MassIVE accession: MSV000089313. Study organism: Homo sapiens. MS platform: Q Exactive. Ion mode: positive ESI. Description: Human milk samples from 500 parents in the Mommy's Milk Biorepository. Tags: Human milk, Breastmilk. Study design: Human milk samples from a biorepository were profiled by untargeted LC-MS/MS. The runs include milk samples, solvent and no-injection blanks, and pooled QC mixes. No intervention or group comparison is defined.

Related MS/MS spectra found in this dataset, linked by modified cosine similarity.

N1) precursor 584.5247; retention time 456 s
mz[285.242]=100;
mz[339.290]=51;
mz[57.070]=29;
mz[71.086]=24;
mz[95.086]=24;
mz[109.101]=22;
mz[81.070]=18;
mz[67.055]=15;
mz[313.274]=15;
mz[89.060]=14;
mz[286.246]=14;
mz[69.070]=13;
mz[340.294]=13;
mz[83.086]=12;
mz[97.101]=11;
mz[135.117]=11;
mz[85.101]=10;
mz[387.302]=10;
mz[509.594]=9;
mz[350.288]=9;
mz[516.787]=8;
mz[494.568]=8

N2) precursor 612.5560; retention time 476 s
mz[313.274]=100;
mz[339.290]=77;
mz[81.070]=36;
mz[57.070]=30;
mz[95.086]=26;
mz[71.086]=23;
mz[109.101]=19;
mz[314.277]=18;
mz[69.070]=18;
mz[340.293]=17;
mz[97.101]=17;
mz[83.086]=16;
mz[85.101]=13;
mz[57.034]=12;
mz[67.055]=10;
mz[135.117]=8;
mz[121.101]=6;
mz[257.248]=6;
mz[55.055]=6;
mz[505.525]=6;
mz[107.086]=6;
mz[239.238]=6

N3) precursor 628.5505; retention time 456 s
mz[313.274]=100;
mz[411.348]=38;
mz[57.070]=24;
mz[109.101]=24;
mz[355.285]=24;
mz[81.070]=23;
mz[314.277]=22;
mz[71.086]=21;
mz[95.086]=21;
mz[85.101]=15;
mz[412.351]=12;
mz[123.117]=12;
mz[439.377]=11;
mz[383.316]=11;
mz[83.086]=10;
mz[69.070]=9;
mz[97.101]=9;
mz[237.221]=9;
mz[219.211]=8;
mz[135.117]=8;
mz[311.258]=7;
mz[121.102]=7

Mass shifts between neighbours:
N2 = N1 +C2H4 (28.031)
N3 = N2 +O (15.994)

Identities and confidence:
N1: C35H70NO5+; most likely C35H66O5 as [M+NH4]+. No structure assigned. Class: Glycerolipids.
N2: C37H74NO5+; most likely C37H70O5 as [M+NH4]+. No structure assigned. Class: Glycerolipids.
N3: Level 3: TG 34:0 | C37H70O6 | [M+NH4]+.
